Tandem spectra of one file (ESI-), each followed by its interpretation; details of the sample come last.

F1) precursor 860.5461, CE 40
76.9713 : 3%; 78.9576 : 9%; 115.9194 : 100%; 116.9195 : 22%; 126.9758 : 3%; 158.9744 : 18%; 159.9755 : 3%; 265.2178 : 15% = C17H29O2-; 283.2407 : 4%; 327.2324 : 20% = C22H31O2-; 419.6845 : 4%; 431.0938 : 4%; 500.5090 : 4%; 566.4380 : 4%; 713.4523 : 4% = C42H66O7P- (loss of C6H13NO3); 760.8988 : 4%; 800.5197 : 13%
Level 3: PC 17:2_22:6 | C47H78NO8P | [M+HCOO]-. Chain lengths come from the fragments; sn-positions and double-bond positions are open. RT = 4.7 min

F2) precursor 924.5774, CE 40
69.8993 : 13%; 76.0554 : 12%; 78.9576 : 44%; 283.2435 : 30% = C21H31-; 327.2341 : 95%; 329.2485 : 100% = C22H33O2-; 554.3229 : 28%; 710.4583 : 16%; 864.5509 : 50%; 903.1958 : 14%
phosphatidylcholine; PC 22:5_22:6; C52H82NO8P; [M+HCOO]-. Double-bond positions are not determined. RT = 4.8 min

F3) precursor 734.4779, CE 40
63.0393 : 8%; 78.9578 : 26%; 128.0503 : 9% = C9H6N-; 227.2022 : 95% = C14H27O2-; 283.2431 : 37% = C21H31-; 310.0023 : 10%; 327.2336 : 100%; 365.2668 : 11%; 424.2470 : 10% = C19H39NO7P-; 734.4755 : 21% = precursor
C41H69NO8P-; most likely C41H70NO8P as [M-H]-. No structure assigned. Likely class: Glycerophospholipids. RT = 4.8 min

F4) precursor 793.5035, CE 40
55.0535 : 9%; 68.8813 : 12%; 78.9575 : 45%; 146.8448 : 12%; 152.9945 : 29%; 255.2333 : 96% = C16H31O2-; 282.2679 : 12%; 283.2428 : 38% = C21H31-; 314.0381 : 10%; 327.2333 : 100% = C22H31O2-; 486.8933 : 12%; 543.9367 : 13%; 748.8414 : 12%; 793.5051 : 90% = precursor
Head-group and chain ions give phosphatidylglycerol (or its isomer BMP): PG 16:0_22:6, C44H75O10P, [M-H]-. Chain lengths come from the fragments; sn-positions and double-bond positions are open. RT = 4.9 min

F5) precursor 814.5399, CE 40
59.0122 : 6%; 78.9575 : 32%; 168.0422 : 6% = C4H11NO4P-; 224.0695 : 7% = C7H15NO5P-; 229.1971 : 5%; 249.1851 : 2%; 260.7941 : 2%; 279.2330 : 76% = C18H31O2-; 283.2434 : 33% = C21H31-; 297.2226 : 3%; 327.2336 : 100% = C22H31O2-; 419.2271 : 2%; 504.3098 : 14% = C25H47NO7P-; 814.5368 : 17% = precursor
C47H77NO8P-; most likely C47H78NO8P as [M-H]-. No structure assigned. Likely class: Glycerophospholipids. RT = 4.9 min.
Chance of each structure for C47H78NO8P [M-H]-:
  CCC=CCC=CCC=CCC=CCC=CCC=CCCC(=O)OC(COC(=O)CCCCCCCC=CCC=CCCCCC)COP(=O)(O)OCCN(C)C (30%)
  CCC=CCC=CCC=CCC=CCC=CCC=CCCC(=O)OCC(COP(=O)(O)OCCN(C)C)OC(=O)CCCCCCCC=CCC=CCCCCC (29%)
  CCC=CCC=CCC=CCC=CCC=CCCCC(=O)OCC(COP(=O)(O)OCCN(C)C)OC(=O)CCCCCCC=CCC=CCC=CCCCCC (4%)
  other (37%)

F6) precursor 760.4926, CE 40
59.0122 : 5%; 78.9575 : 29%; 121.9998 : 3%; 140.0107 : 12% = C2H7NO4P-; 196.0376 : 6% = C5H11NO5P-; 229.1970 : 4%; 253.2177 : 89% = C16H29O2-; 283.2436 : 35% = C21H31-; 296.2607 : 2%; 327.2336 : 100% = C22H31O2-; 383.4058 : 2%; 418.7552 : 2%; 432.2547 : 3%; 450.2643 : 13% = C28H36NO4-; 549.8376 : 2%; 760.4952 : 20% = precursor
[M-H]- of PE 16:1_22:6, C43H72NO8P (rule-based lipid annotation). Chain lengths come from the fragments; sn-positions and double-bond positions are open. RT = 5.0 min

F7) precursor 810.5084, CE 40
59.0123 : 9%; 78.9576 : 28%; 140.0108 : 11% = C2H7NO4P-; 156.8924 : 4%; 194.2292 : 4%; 196.0383 : 4% = C5H11NO5P-; 259.2435 : 6% = C19H31-; 283.2435 : 31% = C21H31-; 303.2328 : 100% = C20H31O2-; 327.2333 : 76% = C22H31O2-; 456.2257 : 5%; 500.2802 : 8% = C32H38NO4-; 711.7750 : 5%; 810.5026 : 14% = precursor
Fragments are those of a phosphatidylethanolamine. Mass fits PE 20:4_22:6, C47H74NO8P, as [M-H]-. RT = 5.0 min

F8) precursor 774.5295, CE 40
60.9042 : 5%; 78.9575 : 11%; 168.0424 : 6% = C4H11NO4P-; 227.2015 : 54% = C14H27O2-; 253.2189 : 10%; 279.2329 : 100% = C18H31O2-; 279.2638 : 6%; 379.6868 : 6%; 399.7562 : 6%; 422.6953 : 6%; 456.1963 : 5%; 512.7739 : 5%; 568.7213 : 5%; 643.5875 : 4%; 714.5111 : 39%; 733.0605 : 5%
Fragments are those of a phosphatidylcholine. Mass fits PC 14:0_18:2, C40H76NO8P, as [M+HCOO]-. Double-bond positions are not determined. RT = 5.0 min

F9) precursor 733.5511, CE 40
78.9575 : 100%; 168.0423 : 28% = C4H11NO4P-; 673.5306 : 70%
Level 3: SM 33:1;O2 | C38H77N2O6P | [M+HCOO]-. Only the total of carbons and double bonds is known. RT = 5.1 min

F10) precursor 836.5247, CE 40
58.0460 : 3%; 59.0122 : 6%; 69.9457 : 4%; 78.9575 : 36%; 140.0105 : 4%; 147.0652 : 3%; 168.0423 : 8% = C4H11NO4P-; 191.9988 : 3%; 229.1966 : 6% = C17H25-; 241.2175 : 62% = C15H29O2-; 271.2997 : 3%; 283.2422 : 35% = C21H31-; 327.2334 : 100% = C22H31O2-; 329.2490 : 13% = C22H33O2-; 466.2953 : 11% = C29H40NO4-; 692.4405 : 4%; 776.5270 : 51%; 836.5288 : 5% = precursor
C49H75NO8P-; most likely C49H76NO8P as [M-H]-. No structure assigned. Likely class: Glycerophospholipids. RT = 5.1 min

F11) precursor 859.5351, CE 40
78.9575 : 27%; 96.9684 : 6%; 99.9242 : 3%; 115.9194 : 100%; 116.9271 : 3%; 152.9951 : 6% = C3H6O5P-; 158.9745 : 29%; 241.0128 : 12%; 279.2332 : 20% = C18H31O2-; 281.2481 : 20% = C18H33O2-; 417.2430 : 4%; 579.2952 : 3%; 859.5345 : 51% = precursor
Lipid: PI 18:1_18:2 (C45H81O13P, [M-H]-). Double-bond positions are not determined. RT = 5.1 min

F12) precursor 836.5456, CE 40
59.0122 : 4%; 70.0032 : 4%; 78.9576 : 27%; 140.0101 : 3%; 143.1532 : 3%; 168.0419 : 6% = C4H11NO4P-; 224.0697 : 5% = C7H15NO5P-; 229.1960 : 7% = C17H25-; 241.2178 : 70% = C15H29O2-; 241.2410 : 5%; 283.2434 : 34% = C21H31-; 300.1934 : 3%; 327.1946 : 5% = C14H32O6P-; 327.2336 : 100%; 329.2492 : 8% = C22H33O2-; 442.5416 : 4%; 466.2950 : 17% = C29H40NO4-; 776.5255 : 53%
[M+HCOO]- of PC 15:0_22:6, C45H78NO8P (rule-based lipid annotation). Double-bond positions are not determined. RT = 5.1 min

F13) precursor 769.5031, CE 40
70.0813 : 11%; 78.9575 : 23%; 83.9142 : 6%; 94.9863 : 6%; 122.9028 : 7%; 126.0659 : 6%; 150.9799 : 7% = C3H4O5P-; 152.9947 : 23% = C3H6O5P-; 153.8725 : 6%; 177.8062 : 7%; 255.2332 : 46% = C16H31O2-; 303.2332 : 100% = C20H31O2-; 340.7637 : 6%; 446.4672 : 6%; 769.5045 : 57% = precursor
phosphatidylglycerol (or its isomer BMP); PG 16:0_20:4; C42H75O10P; [M-H]-. Double-bond positions are not determined. RT = 5.2 min

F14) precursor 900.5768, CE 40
78.9574 : 32%; 185.8197 : 11%; 283.2449 : 22%; 305.2484 : 80% = C20H33O2-; 327.2334 : 100% = C22H31O2-; 328.7417 : 12%; 364.2208 : 11%; 530.3304 : 18%; 783.1815 : 13%; 840.5534 : 52% = C49H79NO8P- (loss of C2H4O2)
Head-group and chain ions give phosphatidylcholine: PC 20:3_22:6, C50H82NO8P, [M+HCOO]-. Chain lengths come from the fragments; sn-positions and double-bond positions are open. RT = 5.3 min

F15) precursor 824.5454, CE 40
59.0123 : 4%; 78.9576 : 20%; 115.9191 : 6%; 152.9950 : 2%; 168.0425 : 7% = C4H11NO4P-; 203.1805 : 3%; 224.0696 : 3%; 226.7758 : 4%; 255.2331 : 84% = C16H31O2-; 257.2283 : 13%; 277.8285 : 3%; 301.2172 : 100% = C20H29O2-; 480.3096 : 16% = C23H47NO7P-; 566.4619 : 2%; 573.3569 : 2%; 600.5206 : 3%; 641.2913 : 3%; 764.5261 : 64%
[M+HCOO]- of PC 16:0_20:5, C44H78NO8P (rule-based lipid annotation). Double-bond positions are not determined. RT = 5.3 min

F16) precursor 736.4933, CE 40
59.0120 : 4%; 78.9575 : 22%; 111.9009 : 5%; 140.0105 : 11% = C6H4O4-•; 253.2177 : 60% = C16H29O2-; 259.2449 : 5%; 303.2329 : 100% = C20H31O2-; 324.8979 : 5%; 328.1265 : 5%; 450.2633 : 10% = C21H41NO7P-; 509.3879 : 5%; 597.2667 : 6%; 736.4860 : 17% = precursor
Fragments are those of a phosphatidylethanolamine. Mass fits PE 16:1_20:4, C41H72NO8P, as [M-H]-. RT = 5.3 min

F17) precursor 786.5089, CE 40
59.0122 : 6%; 78.9575 : 30%; 121.9996 : 3%; 140.0108 : 14% = C2H7NO4P-; 196.0373 : 6% = C5H11NO5P-; 229.1972 : 5%; 279.2328 : 81% = C18H31O2-; 283.2432 : 39% = C21H31-; 303.2350 : 3%; 327.2335 : 100% = C22H31O2-; 458.2634 : 3%; 476.2780 : 14% = C23H43NO7P-; 683.6521 : 3%; 781.2220 : 2%; 786.5103 : 20% = precursor
Level 3: PE 18:2_22:6 | C45H74NO8P | [M-H]-. Double-bond positions are not determined. RT = 5.4 min

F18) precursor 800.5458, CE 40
68.9905 : 2%; 78.9575 : 21%; 168.0422 : 6% = C4H11NO4P-; 224.0705 : 4% = C14H10NO2-; 253.2176 : 43% = C16H29O2-; 255.2333 : 100% = C16H31O2-; 277.2176 : 30% = C18H29O2-; 279.2328 : 86% = C18H31O2-; 281.2493 : 6% = C18H33O2-; 478.2954 : 3%; 502.2947 : 4%; 599.2751 : 2%; 740.5259 : 74%
PC 34:3, C42H78NO8P, [M+HCOO]-; phosphatidylcholine by its class-specific fragments. RT = 5.4 min

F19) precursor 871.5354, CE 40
78.9576 : 55%; 96.9681 : 19%; 152.9951 : 13% = C3H6O5P-; 241.0131 : 25%; 250.9566 : 6%; 269.2485 : 46% = C17H33O2-; 303.2330 : 13% = C20H31O2-; 387.9471 : 7%; 499.3132 : 7%; 746.3814 : 7%; 774.7871 : 7%; 871.5383 : 100% = precursor
phosphatidylinositol; PI 17:0_20:4; C46H81O13P; [M-H]-. Double-bond positions are not determined. RT = 5.5 min

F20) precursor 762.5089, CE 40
61.9869 : 97%; 78.9575 : 25%; 108.9501 : 5%; 140.0108 : 5% = C2H7NO4P-; 253.2180 : 8%; 259.2447 : 6%; 279.2328 : 91% = C18H31O2-; 302.3200 : 4%; 303.2331 : 100% = C20H31O2-; 316.0517 : 4%; 391.4255 : 5%; 476.2784 : 6% = C23H43NO7P-; 627.5725 : 5%; 762.5050 : 16% = precursor
Lipid: PE 18:2_20:4 (C43H74NO8P, [M-H]-). Double-bond positions are not determined. RT = 5.6 min

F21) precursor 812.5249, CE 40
59.0123 : 13%; 78.9575 : 44%; 140.0110 : 14% = C2H7NO4P-; 168.0422 : 9% = C4H11NO4P-; 171.1084 : 6%; 241.2177 : 68% = C15H29O2-; 259.2414 : 10%; 283.2433 : 29% = C21H31-; 289.2183 : 14%; 303.2337 : 100%; 305.2491 : 73% = C20H33O2-; 327.2336 : 88%; 466.2968 : 11% = C29H40NO4-; 502.2942 : 17% = C25H45NO7P-; 716.1542 : 7%; 752.5273 : 69%; 793.8824 : 7%; 812.5200 : 17% = precursor
C47H75NO8P-; most likely C47H76NO8P as [M-H]-. No structure assigned. Likely class: Glycerophospholipids. RT = 5.6 min

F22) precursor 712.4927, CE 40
78.9576 : 15%; 98.8652 : 6%; 240.2026 : 6%; 253.2176 : 43% = C16H29O2-; 279.2329 : 100% = C18H31O2-; 333.9470 : 6%; 450.2590 : 6%; 702.7351 : 6%; 712.4915 : 18% = precursor
C39H71NO8P-; most likely C39H72NO8P as [M-H]-. No structure assigned. Likely class: Glycerophospholipids. RT = 5.6 min

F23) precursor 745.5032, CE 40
69.9787 : 3%; 78.9575 : 33%; 85.9298 : 3%; 152.9949 : 22% = C3H6O5P-; 171.0049 : 4%; 255.2334 : 46% = C16H31O2-; 279.2328 : 100% = C18H31O2-; 281.2484 : 4% = C18H33O2-; 283.2438 : 5%; 284.2471 : 3%; 327.2341 : 11%; 328.2359 : 13%; 391.2276 : 5% = C26H31O3-; 391.6659 : 3%; 448.3356 : 3%; 699.6077 : 4%; 745.5043 : 68% = precursor
Head-group and chain ions give phosphatidylglycerol (or its isomer BMP): PG 16:0_18:2, C40H75O10P, [M-H]-. RT = 5.6 min

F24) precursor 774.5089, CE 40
59.0124 : 7%; 69.9467 : 7%; 78.9576 : 35%; 79.9880 : 5%; 109.0868 : 5%; 140.0108 : 19% = C2H7NO4P-; 142.9504 : 5%; 196.0375 : 10% = C5H11NO5P-; 229.1969 : 8% = C17H25-; 267.2332 : 97% = C17H31O2-; 282.2515 : 7%; 283.2432 : 34% = C21H31-; 327.2335 : 100% = C22H31O2-; 464.2761 : 18%; 538.7333 : 6%; 774.5096 : 22% = precursor
[M-H]- of PE 17:1_22:6, C44H74NO8P (rule-based lipid annotation). RT = 5.6 min

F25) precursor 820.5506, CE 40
78.9575 : 44%; 226.1431 : 10%; 283.2429 : 26% = C21H31-; 327.2333 : 100% = C22H31O2-; 450.2964 : 17%; 760.5268 : 65% = C44H75NO7P- (loss of C2H4O2)
Best ion formula, uncertain: C46H79NO9P-. RT = 5.8 min

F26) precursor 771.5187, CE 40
78.9576 : 25%; 152.9949 : 15% = C3H6O5P-; 171.0049 : 6%; 255.2333 : 46% = C16H31O2-; 279.2331 : 6% = C18H31O2-; 281.2490 : 6% = C18H33O2-; 305.2485 : 100% = C20H33O2-; 305.2823 : 6%; 306.3803 : 3%; 327.4002 : 4%; 552.1901 : 3%; 771.5215 : 61% = precursor
Lipid: PG 16:0_20:3 (C42H77O10P, [M-H]-). RT = 5.8 min

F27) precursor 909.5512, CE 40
78.9575 : 89%; 96.9681 : 12%; 152.9947 : 21% = C3H6O5P-; 241.0124 : 36% = C6H10O8P-; 283.2646 : 44% = C18H35O2-; 301.1873 : 5%; 327.2341 : 14%; 419.2542 : 8%; 581.3031 : 6%; 818.9881 : 7%; 909.5503 : 100% = precursor
Level 3: PI 18:0_22:6 | C49H83O13P | [M-H]-. Double-bond positions are not determined. RT = 5.8 min

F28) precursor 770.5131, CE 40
59.0117 : 5%; 78.9575 : 31%; 140.0108 : 7% = C2H7NO4P-; 196.0373 : 4% = C5H11NO5P-; 229.1961 : 5% = C17H25-; 283.2431 : 34% = C21H31-; 327.2334 : 100% = C22H31O2-; 442.2729 : 8% = C23H41NO5P-; 460.2832 : 22% = C23H43NO6P-; 770.5155 : 18% = precursor
C45H73NO7P-; most likely C45H74NO7P as [M-H]-. No structure assigned. Likely class: Glycerophospholipids. RT = 5.9 min

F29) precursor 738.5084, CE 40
78.9575 : 9%; 140.0107 : 4%; 196.0375 : 2%; 279.2328 : 100% = C18H31O2-; 476.2778 : 3%; 738.5110 : 9% = precursor
phosphatidylethanolamine; PE 18:2_18:2; C41H74NO8P; [M-H]-. RT = 5.9 min

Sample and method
Species: Mus musculus
Acquired on: Thermo Q Exactive Plus Orbitrap
This injection: genotype: cardiomyocyte-specific Fgf21 knockout (aMHC-Cre); method: negative ion mode, reversed phase C18; treatment: transverse aortic constriction; material: heart; time: 8 weeks post-surgery; chromatography: Reversed phase; ACQUITY UPLC CSH C18 (100 x 2.1mm,1.7um)
Study: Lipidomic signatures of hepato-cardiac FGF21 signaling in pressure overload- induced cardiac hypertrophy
